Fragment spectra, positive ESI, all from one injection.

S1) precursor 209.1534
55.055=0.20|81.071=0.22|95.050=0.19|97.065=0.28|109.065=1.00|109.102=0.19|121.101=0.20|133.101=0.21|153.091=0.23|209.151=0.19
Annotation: Ion formula C13H21O2+; adduct and structure open. Energy setting: 27.5.
Peak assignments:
m/z 153.091 C9H13O2+ (loss of C4H8)
m/z 133.101 C10H13+ (loss of C3H8O2)
m/z 121.101 C9H13+ (loss of C4H8O2)
m/z 109.102 C8H13+
m/z 109.065 C7H9O+
m/z 97.065 C6H9O+
m/z 95.050 C6H7O+
m/z 81.071 C6H9+
m/z 55.055 C4H7+

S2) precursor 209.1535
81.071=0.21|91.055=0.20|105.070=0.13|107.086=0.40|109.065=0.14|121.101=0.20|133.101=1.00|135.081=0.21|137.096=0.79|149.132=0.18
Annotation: Ion formula C13H21O2+; adduct and structure open. Energy setting: 27.5.
Peak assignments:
m/z 149.132 C11H17+ (loss of C2H4O2)
m/z 137.096 C9H13O+ (loss of C4H8O)
m/z 135.081 C9H11O+ (loss of C4H10O)
m/z 133.101 C10H13+ (loss of C3H8O2)
m/z 121.101 C9H13+ (loss of C4H8O2)
m/z 109.065 C7H9O+
m/z 107.086 C8H11+
m/z 105.070 C8H9+
m/z 91.055 C7H7+
m/z 81.071 C6H9+
Chance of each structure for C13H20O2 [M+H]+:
CC1=CC(=O)CC(C)(C)C1C=CC(C)O, p=35%
none of these, p=65%

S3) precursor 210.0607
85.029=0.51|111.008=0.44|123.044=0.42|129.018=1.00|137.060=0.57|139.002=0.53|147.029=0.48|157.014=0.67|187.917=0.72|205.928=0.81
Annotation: Ion formula C6H12NO7+; adduct and structure open. Energy setting: 27.5.
Peak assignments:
m/z 157.014 C6H5O5+ (loss of 2 H2O + NH3)
m/z 147.029 C5H7O5+ (loss of CH5NO2)
m/z 129.018 C5H5O4+ (loss of CH7NO3)
m/z 111.008 C5H3O3+ (loss of CH9NO4)
m/z 85.029 C4H5O2+

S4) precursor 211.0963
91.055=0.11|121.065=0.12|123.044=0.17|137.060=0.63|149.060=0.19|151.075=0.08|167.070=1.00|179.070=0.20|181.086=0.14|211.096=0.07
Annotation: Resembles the [M+H]+ spectrum of 1-(2-hydroxy-4,6-dimethoxyphenyl)-2-methoxyethan-1-one (COCC(=O)c1c(O)cc(OC)cc1OC, m/z 227.0914); the precursor differs by -O. Formula C11H14O4, [M+H]+. The link is tentative. Energy setting: 27.5.
Peak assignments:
m/z 211.096 C11H15O4+ precursor
m/z 181.086 C10H13O3+ (loss of CH2O)
m/z 179.070 C10H11O3+ (loss of CH4O)
m/z 167.070 C9H11O3+ (loss of C2H4O)
m/z 151.075 C9H11O2+ (loss of C2H4O2)
m/z 149.060 C9H9O2+ (loss of C2H6O2)
m/z 137.060 C8H9O2+ (loss of C3H6O2)
m/z 121.065 C8H9O+ (loss of C3H6O3)
m/z 91.055 C7H7+

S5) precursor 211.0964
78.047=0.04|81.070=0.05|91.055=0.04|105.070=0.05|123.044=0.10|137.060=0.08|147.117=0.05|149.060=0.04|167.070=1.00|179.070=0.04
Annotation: Best formula C11H14O4 as [M+H]+; not identified further. Energy setting: 27.5.
Peak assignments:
m/z 167.070 C9H11O3+ (loss of C2H4O)
m/z 149.060 C9H9O2+ (loss of C2H6O2)
m/z 137.060 C8H9O2+ (loss of C3H6O2)
m/z 123.044 C7H7O2+ (loss of C4H8O2)
m/z 105.070 C8H9+
m/z 91.055 C7H7+
m/z 81.070 C6H9+

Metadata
Source given for the study: Callistemon rigidus
Instrument: Q Exactive
Data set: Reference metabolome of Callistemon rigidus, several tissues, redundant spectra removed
